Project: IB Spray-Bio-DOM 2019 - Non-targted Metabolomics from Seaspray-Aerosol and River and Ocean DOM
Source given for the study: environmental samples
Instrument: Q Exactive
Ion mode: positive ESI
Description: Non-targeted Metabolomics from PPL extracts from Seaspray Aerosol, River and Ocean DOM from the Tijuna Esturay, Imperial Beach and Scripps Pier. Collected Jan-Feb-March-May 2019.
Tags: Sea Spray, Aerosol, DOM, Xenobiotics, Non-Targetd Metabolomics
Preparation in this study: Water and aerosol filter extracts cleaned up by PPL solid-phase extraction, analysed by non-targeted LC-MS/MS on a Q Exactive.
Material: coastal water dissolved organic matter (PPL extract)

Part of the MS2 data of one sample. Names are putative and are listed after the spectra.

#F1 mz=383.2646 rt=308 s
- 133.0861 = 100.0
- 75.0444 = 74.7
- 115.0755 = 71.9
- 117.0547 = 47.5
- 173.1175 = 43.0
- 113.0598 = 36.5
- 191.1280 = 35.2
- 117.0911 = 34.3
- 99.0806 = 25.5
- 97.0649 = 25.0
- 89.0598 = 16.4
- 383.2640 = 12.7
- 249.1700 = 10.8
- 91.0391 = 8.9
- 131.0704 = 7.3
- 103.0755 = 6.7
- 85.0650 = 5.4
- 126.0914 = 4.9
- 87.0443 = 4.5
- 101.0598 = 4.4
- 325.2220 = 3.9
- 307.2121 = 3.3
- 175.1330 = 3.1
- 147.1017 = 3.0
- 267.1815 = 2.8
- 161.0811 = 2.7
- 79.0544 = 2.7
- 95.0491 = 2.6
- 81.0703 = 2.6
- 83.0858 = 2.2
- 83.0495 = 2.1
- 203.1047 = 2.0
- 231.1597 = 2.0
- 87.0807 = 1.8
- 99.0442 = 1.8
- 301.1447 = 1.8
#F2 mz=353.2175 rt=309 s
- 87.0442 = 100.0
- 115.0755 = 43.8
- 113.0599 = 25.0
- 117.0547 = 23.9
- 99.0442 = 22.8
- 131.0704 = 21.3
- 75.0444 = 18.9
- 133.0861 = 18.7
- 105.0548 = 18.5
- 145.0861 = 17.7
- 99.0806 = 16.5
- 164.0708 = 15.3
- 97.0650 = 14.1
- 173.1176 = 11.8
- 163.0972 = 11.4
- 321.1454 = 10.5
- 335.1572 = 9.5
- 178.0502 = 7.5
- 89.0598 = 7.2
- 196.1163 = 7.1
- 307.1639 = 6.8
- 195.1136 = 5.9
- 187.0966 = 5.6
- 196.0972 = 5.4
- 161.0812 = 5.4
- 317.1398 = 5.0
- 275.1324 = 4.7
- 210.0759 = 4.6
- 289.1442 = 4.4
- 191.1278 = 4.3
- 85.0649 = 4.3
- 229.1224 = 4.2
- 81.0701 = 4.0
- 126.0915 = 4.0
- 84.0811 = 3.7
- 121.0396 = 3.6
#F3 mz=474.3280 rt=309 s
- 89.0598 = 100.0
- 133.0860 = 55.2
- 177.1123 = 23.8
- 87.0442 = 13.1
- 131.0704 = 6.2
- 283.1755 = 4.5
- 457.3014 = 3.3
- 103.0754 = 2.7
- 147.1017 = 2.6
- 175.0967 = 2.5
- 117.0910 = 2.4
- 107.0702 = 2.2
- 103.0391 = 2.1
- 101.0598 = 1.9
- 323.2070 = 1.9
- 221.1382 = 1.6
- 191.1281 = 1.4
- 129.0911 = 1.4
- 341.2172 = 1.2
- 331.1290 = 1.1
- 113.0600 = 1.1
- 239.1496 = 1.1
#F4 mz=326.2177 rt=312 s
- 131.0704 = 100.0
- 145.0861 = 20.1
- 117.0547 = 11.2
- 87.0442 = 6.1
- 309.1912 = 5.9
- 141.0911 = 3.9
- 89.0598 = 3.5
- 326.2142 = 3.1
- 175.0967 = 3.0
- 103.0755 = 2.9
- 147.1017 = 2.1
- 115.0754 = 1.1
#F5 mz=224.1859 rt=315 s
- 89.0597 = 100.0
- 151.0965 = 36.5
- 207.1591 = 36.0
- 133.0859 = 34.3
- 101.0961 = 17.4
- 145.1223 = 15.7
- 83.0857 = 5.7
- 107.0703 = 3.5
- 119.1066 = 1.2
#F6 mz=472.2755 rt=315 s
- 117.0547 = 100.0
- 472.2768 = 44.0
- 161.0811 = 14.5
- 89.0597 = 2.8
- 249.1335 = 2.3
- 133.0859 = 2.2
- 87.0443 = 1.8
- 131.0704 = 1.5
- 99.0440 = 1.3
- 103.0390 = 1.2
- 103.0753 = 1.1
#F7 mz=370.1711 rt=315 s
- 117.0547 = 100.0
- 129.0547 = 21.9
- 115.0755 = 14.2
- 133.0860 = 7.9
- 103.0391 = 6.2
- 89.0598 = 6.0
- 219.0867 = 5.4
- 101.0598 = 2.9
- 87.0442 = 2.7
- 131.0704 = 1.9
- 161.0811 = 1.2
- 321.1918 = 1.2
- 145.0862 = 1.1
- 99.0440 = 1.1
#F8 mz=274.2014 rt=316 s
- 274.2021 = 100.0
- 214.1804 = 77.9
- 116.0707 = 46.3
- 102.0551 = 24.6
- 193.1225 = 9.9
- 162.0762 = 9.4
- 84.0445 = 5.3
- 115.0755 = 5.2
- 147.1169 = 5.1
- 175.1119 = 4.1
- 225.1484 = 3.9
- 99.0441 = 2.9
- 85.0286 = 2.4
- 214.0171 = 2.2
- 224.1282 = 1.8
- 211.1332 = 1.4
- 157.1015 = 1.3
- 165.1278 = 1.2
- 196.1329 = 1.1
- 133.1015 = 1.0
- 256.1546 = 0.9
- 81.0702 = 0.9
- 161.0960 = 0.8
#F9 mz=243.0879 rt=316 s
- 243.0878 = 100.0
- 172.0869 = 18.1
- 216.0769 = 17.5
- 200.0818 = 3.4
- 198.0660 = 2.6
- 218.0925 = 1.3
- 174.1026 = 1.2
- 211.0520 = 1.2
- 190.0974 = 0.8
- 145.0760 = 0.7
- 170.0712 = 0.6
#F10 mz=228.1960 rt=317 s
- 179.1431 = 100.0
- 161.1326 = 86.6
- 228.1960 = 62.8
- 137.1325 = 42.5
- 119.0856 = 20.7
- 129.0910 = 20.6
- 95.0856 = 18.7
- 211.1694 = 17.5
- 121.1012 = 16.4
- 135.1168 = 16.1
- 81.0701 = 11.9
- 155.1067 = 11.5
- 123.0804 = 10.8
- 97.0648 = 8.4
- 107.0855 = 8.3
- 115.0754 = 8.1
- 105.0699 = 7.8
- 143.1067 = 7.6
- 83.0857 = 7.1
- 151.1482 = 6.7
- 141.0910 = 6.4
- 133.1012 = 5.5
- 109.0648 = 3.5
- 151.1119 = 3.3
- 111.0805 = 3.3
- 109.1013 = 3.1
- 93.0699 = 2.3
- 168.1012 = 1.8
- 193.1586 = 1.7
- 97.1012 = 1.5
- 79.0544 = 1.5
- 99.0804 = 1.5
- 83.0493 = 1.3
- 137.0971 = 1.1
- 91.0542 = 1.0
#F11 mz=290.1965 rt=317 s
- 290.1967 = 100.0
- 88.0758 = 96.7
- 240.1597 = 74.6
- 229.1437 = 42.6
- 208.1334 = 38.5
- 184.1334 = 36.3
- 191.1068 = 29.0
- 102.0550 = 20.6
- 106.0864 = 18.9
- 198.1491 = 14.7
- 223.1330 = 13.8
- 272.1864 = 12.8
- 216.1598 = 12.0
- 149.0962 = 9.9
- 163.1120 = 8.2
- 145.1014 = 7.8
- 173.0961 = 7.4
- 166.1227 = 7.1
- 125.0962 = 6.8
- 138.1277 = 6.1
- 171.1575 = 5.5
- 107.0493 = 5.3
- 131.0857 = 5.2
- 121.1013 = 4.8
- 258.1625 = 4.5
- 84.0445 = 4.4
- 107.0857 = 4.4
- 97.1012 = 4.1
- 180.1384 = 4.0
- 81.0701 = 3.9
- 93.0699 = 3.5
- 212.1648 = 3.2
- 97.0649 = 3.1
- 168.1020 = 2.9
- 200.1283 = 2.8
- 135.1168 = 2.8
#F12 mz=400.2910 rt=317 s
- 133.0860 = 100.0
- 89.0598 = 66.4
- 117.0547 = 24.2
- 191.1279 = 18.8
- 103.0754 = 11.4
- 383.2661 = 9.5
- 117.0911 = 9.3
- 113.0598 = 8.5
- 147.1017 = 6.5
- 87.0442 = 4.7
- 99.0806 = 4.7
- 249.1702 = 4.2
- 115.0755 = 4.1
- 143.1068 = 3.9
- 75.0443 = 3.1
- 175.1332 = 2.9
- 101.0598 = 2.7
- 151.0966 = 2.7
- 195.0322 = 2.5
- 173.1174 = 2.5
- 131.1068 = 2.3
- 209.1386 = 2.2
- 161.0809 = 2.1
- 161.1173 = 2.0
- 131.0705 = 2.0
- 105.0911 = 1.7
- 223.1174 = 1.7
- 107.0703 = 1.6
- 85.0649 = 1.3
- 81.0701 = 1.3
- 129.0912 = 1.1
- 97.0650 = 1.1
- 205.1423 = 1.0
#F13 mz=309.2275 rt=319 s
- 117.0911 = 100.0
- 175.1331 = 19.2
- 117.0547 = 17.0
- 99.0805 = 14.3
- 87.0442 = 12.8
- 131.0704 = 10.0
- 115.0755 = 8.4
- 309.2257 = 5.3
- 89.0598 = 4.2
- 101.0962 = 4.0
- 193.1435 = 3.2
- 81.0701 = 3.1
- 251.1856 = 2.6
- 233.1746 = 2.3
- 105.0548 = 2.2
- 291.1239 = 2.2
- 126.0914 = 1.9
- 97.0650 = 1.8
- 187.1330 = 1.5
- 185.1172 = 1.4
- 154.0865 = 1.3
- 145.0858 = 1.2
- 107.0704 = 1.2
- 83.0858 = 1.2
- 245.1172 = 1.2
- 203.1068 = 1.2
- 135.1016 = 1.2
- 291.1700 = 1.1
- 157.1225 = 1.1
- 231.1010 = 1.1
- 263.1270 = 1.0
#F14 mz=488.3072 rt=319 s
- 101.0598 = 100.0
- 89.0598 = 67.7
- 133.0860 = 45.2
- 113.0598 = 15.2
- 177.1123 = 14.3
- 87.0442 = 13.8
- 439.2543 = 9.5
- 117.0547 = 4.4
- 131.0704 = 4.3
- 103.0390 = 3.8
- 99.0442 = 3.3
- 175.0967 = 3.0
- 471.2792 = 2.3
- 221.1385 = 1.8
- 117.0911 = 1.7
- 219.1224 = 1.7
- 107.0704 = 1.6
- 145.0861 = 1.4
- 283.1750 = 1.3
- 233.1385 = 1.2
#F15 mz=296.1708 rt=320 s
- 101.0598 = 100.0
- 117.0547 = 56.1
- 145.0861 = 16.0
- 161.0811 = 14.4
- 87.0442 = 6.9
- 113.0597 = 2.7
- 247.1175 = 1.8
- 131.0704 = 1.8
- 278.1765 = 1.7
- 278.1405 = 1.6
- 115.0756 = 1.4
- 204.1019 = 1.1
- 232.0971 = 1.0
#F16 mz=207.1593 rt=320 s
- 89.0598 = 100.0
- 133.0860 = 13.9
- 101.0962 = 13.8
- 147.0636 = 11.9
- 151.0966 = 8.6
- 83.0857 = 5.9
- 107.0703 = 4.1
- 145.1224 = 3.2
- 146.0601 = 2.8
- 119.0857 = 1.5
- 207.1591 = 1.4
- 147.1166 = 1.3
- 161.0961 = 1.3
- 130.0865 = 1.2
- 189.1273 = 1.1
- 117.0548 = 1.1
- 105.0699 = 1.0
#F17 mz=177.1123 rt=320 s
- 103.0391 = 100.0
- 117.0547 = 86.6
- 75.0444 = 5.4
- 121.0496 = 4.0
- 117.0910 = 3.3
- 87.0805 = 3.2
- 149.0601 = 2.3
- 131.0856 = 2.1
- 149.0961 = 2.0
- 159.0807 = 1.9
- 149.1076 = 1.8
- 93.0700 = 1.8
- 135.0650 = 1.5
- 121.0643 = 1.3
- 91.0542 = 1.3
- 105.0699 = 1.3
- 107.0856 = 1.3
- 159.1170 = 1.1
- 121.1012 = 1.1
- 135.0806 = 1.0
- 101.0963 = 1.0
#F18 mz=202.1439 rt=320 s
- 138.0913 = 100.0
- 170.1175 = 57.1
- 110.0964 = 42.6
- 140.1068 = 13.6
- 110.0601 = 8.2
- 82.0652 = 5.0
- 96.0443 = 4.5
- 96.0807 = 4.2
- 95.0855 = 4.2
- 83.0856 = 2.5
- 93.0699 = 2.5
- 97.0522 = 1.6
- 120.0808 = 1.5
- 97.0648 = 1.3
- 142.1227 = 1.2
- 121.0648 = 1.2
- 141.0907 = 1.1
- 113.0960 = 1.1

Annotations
F1 (383.2646): Ion C18H39O8+, likely [M+H]+ of C18H38O8; structure open. Likely class: Organooxygen compounds.
Peak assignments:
- 383.2640 = C18H39O8+ precursor
- 249.1700 = C12H25O5+
- 191.1280 = C9H19O4+
- 173.1175 = C9H17O3+
- 131.0704 = C6H11O3+
- 117.0911 = C6H13O2+
- 117.0547 = C5H9O3+
- 115.0755 = C6H11O2+
- 113.0598 = C6H9O2+
- 103.0755 = C5H11O2+
- 101.0598 = C5H9O2+
- 99.0806 = C6H11O+
- 97.0649 = C6H9O+
- 91.0391 = C3H7O3+
- 89.0598 = C4H9O2+
- 87.0443 = C4H7O2+
- 85.0650 = C5H9O+
- 75.0444 = C3H7O2+
F2 (353.2175): Ion formula C16H33O8+; adduct and structure open. Another ion of the same compound would help confirm this.
Peak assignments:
- 191.1278 = C9H19O4+
- 187.0966 = C9H15O4+
- 173.1176 = C9H17O3+
- 163.0972 = C7H15O4+
- 161.0812 = C7H13O4+
- 145.0861 = C7H13O3+
- 131.0704 = C6H11O3+
- 117.0547 = C5H9O3+
- 115.0755 = C6H11O2+
- 113.0599 = C6H9O2+
- 105.0548 = C4H9O3+
- 99.0806 = C6H11O+
- 99.0442 = C5H7O2+
- 97.0650 = C6H9O+
- 89.0598 = C4H9O2+
- 87.0442 = C4H7O2+
- 85.0649 = C5H9O+
- 81.0701 = C6H9+
- 75.0444 = C3H7O2+
F3 (474.3280): Ion C21H48NO10+, likely [M+NH4]+ of C21H44O10; structure open. Likely class: Organooxygen compounds.
Possible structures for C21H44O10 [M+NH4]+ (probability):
- 0.12 CCOCCOCCOCCOCCOCCOCCOCCOCCOCCOC
- 0.88 other
Peak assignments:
- 283.1755 = C12H27O7+
- 177.1123 = C8H17O4+
- 131.0704 = C6H11O3+
- 89.0598 = C4H9O2+
- 87.0442 = C4H7O2+
F4 (326.2177): Ion C14H32NO7+, likely [M+NH4]+ of C14H28O7; structure open.
Peak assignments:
- 326.2142 = C14H32NO7+ precursor
- 309.1912 = C14H29O7+
- 145.0861 = C7H13O3+
- 131.0704 = C6H11O3+
- 117.0547 = C5H9O3+
- 87.0442 = C4H7O2+
F5 (224.1859): [M+NH4]+ of C10H22O4: Triethylene glycol monobutyl ether, CCCCOCCOCCOCCO. Likely class: Organooxygen compounds.
Possible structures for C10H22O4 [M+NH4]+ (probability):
- 0.96 Triethylene glycol monobutyl ether, CCCCOCCOCCOCCO
- 0.04 other
Peak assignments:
- 207.1591 = C10H23O4+
- 151.0965 = C6H15O4+ (*OCCOCCOCCO)
- 145.1223 = C8H17O2+ (*CCOCCOCCCC)
- 101.0961 = C6H13O+ (*CCOCCCC)
- 89.0597 = C4H9O2+ (*CCOCCO)
- 83.0857 = C6H11+
F6 (472.2755): Ion C20H42NO11+, likely [M+NH4]+ of C20H38O11; structure open.
Possible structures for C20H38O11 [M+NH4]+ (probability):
- 0.12 CCOC(=O)CCOCCOCCOCCOCCOCCOCCOCC(=O)OC
- 0.05 COC(=O)COCCOCCOCCOCCOCCOCCOCCOCC(C)=O (in silico)
- 0.03 COC(=O)CCCOCCOCCOCCOCCOCCOCCOCC(=O)OC (in silico)
- 0.80 other
Peak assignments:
- 472.2768 = C20H42NO11+ precursor
- 161.0811 = C7H13O4+
- 117.0547 = C5H9O3+
F7 (370.1711): Ion C14H28NO10+, likely [M+NH4]+ of C14H24O10; structure open. Likely class: Carboxylic acids and derivatives.
Peak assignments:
- 219.0867 = C9H15O6+
- 129.0547 = C6H9O3+
- 117.0547 = C5H9O3+
- 115.0755 = C6H11O2+
- 103.0391 = C4H7O3+
- 89.0598 = C4H9O2+
F8 (274.2014): Ion formula C14H28NO4+; adduct and structure open. Likely class: Carboxylic acids and derivatives.
Peak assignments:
- 274.2021 = C14H28NO4+ precursor
- 225.1484 = C13H21O3+
- 214.1804 = C12H24NO2+
- 193.1225 = C12H17O2+
- 175.1119 = C12H15O+
- 162.0762 = C6H12NO4+
- 147.1169 = C11H15+
- 116.0707 = C5H10NO2+
- 115.0755 = C6H11O2+
- 102.0551 = C4H8NO2+
- 84.0445 = C4H6NO+
F9 (243.0879): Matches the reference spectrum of lumichrome. Formula C12H10N4O2, ion [M+H]+, structure Cc1cc2nc3nc(O)nc(O)c3nc2cc1C. Class: Organoheterocyclic compounds > Pteridines and derivatives.
Peak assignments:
- 243.0878 = C12H11N4O2+ precursor
- 216.0769 = C11H10N3O2+
- 200.0818 = C11H10N3O+
- 198.0660 = C11H8N3O+
- 172.0869 = C10H10N3+
F10 (228.1960): Ion formula C13H26NO2+; adduct and structure open.
Peak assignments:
- 228.1960 = C13H26NO2+ precursor
- 211.1694 = C13H23O2+
- 179.1431 = C12H19O+
- 161.1326 = C12H17+
- 155.1067 = C9H15O2+
- 151.1482 = C11H19+
- 143.1067 = C8H15O2+
- 141.0910 = C8H13O2+
- 137.1325 = C10H17+
- 135.1168 = C10H15+
- 129.0910 = C7H13O2+
- 123.0804 = C8H11O+
- 121.1012 = C9H13+
- 119.0856 = C9H11+
- 115.0754 = C6H11O2+
- 107.0855 = C8H11+
- 105.0699 = C8H9+
- 97.0648 = C6H9O+
- 95.0856 = C7H11+
- 83.0857 = C6H11+
- 81.0701 = C6H9+
F11 (290.1965): Ion C14H28NO5+, likely [M+H]+ of C14H27NO5; structure open.
Possible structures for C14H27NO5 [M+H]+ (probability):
- 0.07 O=C(O)CCCCCCCCC(=O)OCCNCCO (in silico)
- 0.05 10-[bis(2-hydroxyethyl)amino]-10-oxodecanoic acid, O=C(O)CCCCCCCCC(=O)N(CCO)CCO (in silico)
- 0.88 other
Peak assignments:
- 290.1967 = C14H28NO5+ precursor
- 272.1864 = C14H26NO4+
- 240.1597 = C13H22NO3+
- 229.1437 = C12H21O4+
- 223.1330 = C13H19O3+
- 216.1598 = C11H22NO3+
- 208.1334 = C12H18NO2+
- 198.1491 = C11H20NO2+
- 191.1068 = C12H15O2+
- 184.1334 = C10H18NO2+
- 180.1384 = C11H18NO+
- 173.0961 = C12H13O+
- 163.1120 = C11H15O+
- 149.0962 = C10H13O+
- 145.1014 = C11H13+
- 138.1277 = C9H16N+
- 131.0857 = C10H11+
- 125.0962 = C8H13O+
- 121.1013 = C9H13+
- 107.0857 = C8H11+
- 107.0493 = C7H7O+
- 106.0864 = C4H12NO2+
- 102.0550 = C4H8NO2+
- 97.1012 = C7H13+
- 88.0758 = C4H10NO+
- 84.0445 = C4H6NO+
F12 (400.2910): Ion C18H42NO8+, likely [M+NH4]+ of C18H38O8; structure open.
Peak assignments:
- 191.1279 = C9H19O4+
- 147.1017 = C7H15O3+
- 117.0911 = C6H13O2+
- 117.0547 = C5H9O3+
- 115.0755 = C6H11O2+
- 113.0598 = C6H9O2+
- 103.0754 = C5H11O2+
- 99.0806 = C6H11O+
- 89.0598 = C4H9O2+
- 87.0442 = C4H7O2+
F13 (309.2275): Ion C15H33O6+, likely [M+H]+ of C15H32O6; structure open.
Possible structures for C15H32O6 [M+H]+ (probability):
- 0.19 PPG (5), CC(O)COC(C)COC(C)COC(C)COC(C)CO
- 0.10 OCCCOCCCOCCCOCCCOCCCO
- 0.08 CC(O)COCC(C)OC(C)COCC(C)OC(C)CO
- 0.05 CC(O)COC(C)COCC(C)OCC(C)OCC(C)O
- 0.03 CC(O)COCC(C)OCC(C)OCC(C)OCC(C)O (in silico)
- 0.55 other
Peak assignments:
- 309.2257 = C15H33O6+ precursor
- 175.1331 = C9H19O3+
- 131.0704 = C6H11O3+
- 117.0911 = C6H13O2+
- 117.0547 = C5H9O3+
- 115.0755 = C6H11O2+
- 101.0962 = C6H13O+
- 99.0805 = C6H11O+
- 89.0598 = C4H9O2+
- 87.0442 = C4H7O2+
F14 (488.3072): Ion C21H46NO11+, likely [M+NH4]+ of C21H42O11; structure open.
Peak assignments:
- 439.2543 = C20H39O10+
- 177.1123 = C8H17O4+
- 131.0704 = C6H11O3+
- 117.0547 = C5H9O3+
- 113.0598 = C6H9O2+
- 101.0598 = C5H9O2+
- 89.0598 = C4H9O2+
- 87.0442 = C4H7O2+
F15 (296.1708): Ion C12H26NO7+, likely [M+NH4]+ of C12H22O7; structure open.
Peak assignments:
- 161.0811 = C7H13O4+
- 145.0861 = C7H13O3+
- 117.0547 = C5H9O3+
- 101.0598 = C5H9O2+
- 87.0442 = C4H7O2+
F16 (207.1593): [M+H]+ of C10H22O4: Triethylene glycol monobutyl ether, CCCCOCCOCCOCCO. Likely class: Organooxygen compounds.
Possible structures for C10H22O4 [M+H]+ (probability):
- 0.97 Triethylene glycol monobutyl ether, CCCCOCCOCCOCCO
- 0.03 other
Peak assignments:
- 207.1591 = C10H23O4+ precursor
- 151.0966 = C6H15O4+ (*OCCOCCOCCO)
- 107.0703 = C4H11O3+ (*OCCOCCO)
- 101.0962 = C6H13O+ (*CCOCCCC)
- 89.0598 = C4H9O2+ (*CCOCCO)
- 83.0857 = C6H11+
F17 (177.1123): Ion formula C8H17O4+; adduct and structure open. Possibly formed in the source.
Peak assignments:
- 121.0496 = C4H9O4+
- 117.0547 = C5H9O3+
- 103.0391 = C4H7O3+
- 75.0444 = C3H7O2+
F18 (202.1439): Ion C10H20NO3+, likely [M+H]+ of C10H19NO3; structure open.
Peak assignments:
- 170.1175 = C9H16NO2+
- 140.1068 = C8H14NO+
- 138.0913 = C8H12NO+
- 110.0964 = C7H12N+
- 110.0601 = C6H8NO+
- 96.0807 = C6H10N+
- 96.0443 = C5H6NO+
- 95.0855 = C7H11+
- 82.0652 = C5H8N+
